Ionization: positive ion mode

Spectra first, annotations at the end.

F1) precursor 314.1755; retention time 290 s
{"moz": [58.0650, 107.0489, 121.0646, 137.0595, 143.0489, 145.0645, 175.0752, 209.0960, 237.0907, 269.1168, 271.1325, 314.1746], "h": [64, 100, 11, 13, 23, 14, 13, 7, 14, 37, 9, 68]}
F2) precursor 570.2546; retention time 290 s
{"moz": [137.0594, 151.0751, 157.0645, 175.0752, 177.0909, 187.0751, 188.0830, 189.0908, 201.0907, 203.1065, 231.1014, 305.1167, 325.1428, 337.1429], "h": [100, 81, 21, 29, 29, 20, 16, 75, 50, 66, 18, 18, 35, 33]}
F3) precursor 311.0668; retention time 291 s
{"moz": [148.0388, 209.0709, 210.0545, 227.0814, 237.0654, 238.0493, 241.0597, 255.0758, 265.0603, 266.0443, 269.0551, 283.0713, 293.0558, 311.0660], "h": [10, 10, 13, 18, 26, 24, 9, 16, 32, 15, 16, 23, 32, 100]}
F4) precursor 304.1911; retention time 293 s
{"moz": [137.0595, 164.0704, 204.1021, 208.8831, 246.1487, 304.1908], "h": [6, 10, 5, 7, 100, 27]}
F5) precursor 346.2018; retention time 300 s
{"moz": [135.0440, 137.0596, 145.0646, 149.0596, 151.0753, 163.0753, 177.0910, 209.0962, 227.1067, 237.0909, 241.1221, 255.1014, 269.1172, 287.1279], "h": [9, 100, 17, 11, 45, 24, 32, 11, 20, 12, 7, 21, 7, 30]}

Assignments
F1 (314.1755): [M]+ of Lotusine (C19H24NO3); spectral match. COc1cc2c(cc1O)CC[N+](C)(C)C2Cc1ccc(O)cc1 The spectrum does not separate it from Magnocurarine (COc1cc2c(cc1O)C(Cc1ccc(O)cc1)[N+](C)(C)CC2). Belongs to Isoquinolines and derivatives.
Assigned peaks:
58.0650 = C3H8N+
107.0489 = C7H7O+
121.0646 = C8H9O+
137.0595 = C8H9O2+
143.0489 = C10H7O+
145.0645 = C10H9O+
175.0752 = C11H11O2+
209.0960 = C15H13O+
237.0907 = C16H13O2+
269.1168 = C17H17O3+
271.1325 = C17H19O3+
314.1746 = C19H24NO3+ precursor
F2 (570.2546): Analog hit: Olivil 4'-O-glucoside | COc1cc(C2OCC(O)(Cc3ccc(OC4OC(CO)C(O)C(O)C4O)c(OC)c3)C2CO)ccc1O | [M+NH4]+ | delta +14.0157 | +CH2. 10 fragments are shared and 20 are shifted. Likely C27H36O12, observed as [M+NH4]+. The formula is firmer than the structure.
Assigned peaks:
137.0594 = C8H9O2+
151.0751 = C9H11O2+
157.0645 = C11H9O+
175.0752 = C11H11O2+
177.0909 = C11H13O2+
187.0751 = C12H11O2+
188.0830 = C12H12O2+•
189.0908 = C12H13O2+
201.0907 = C13H13O2+
203.1065 = C13H15O2+
231.1014 = C14H15O3+
305.1167 = C20H17O3+
F3 (311.0668): Composition C16H11N2O5+; not identified further. Estimated probability 1.00.
Assigned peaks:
148.0388 = C8H6NO2+
209.0709 = C13H9N2O+
210.0545 = C13H8NO2+
227.0814 = C13H11N2O2+
237.0654 = C14H9N2O2+
238.0493 = C14H8NO3+
241.0597 = C13H9N2O3+
255.0758 = C14H11N2O3+
265.0603 = C15H9N2O3+
266.0443 = C15H8NO4+
269.0551 = C14H9N2O4+
283.0713 = C15H11N2O4+
293.0558 = C16H9N2O4+
311.0660 = C16H11N2O5+ precursor
F4 (304.1911): Composition C18H26NO3+; not identified further.
Assigned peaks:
137.0595 = C8H9O2+
164.0704 = C9H10NO2+
204.1021 = C12H14NO2+
246.1487 = C15H20NO2+
304.1908 = C18H26NO3+ precursor
F5 (346.2018): Composition C20H28NO4+; not identified further. Estimated probability 0.99.
Assigned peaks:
135.0440 = C8H7O2+
137.0596 = C8H9O2+
145.0646 = C10H9O+
149.0596 = C9H9O2+
151.0753 = C9H11O2+
163.0753 = C10H11O2+
177.0910 = C11H13O2+
227.1067 = C15H15O2+
241.1221 = C16H17O2+
269.1172 = C17H17O3+
287.1279 = C17H19O4+
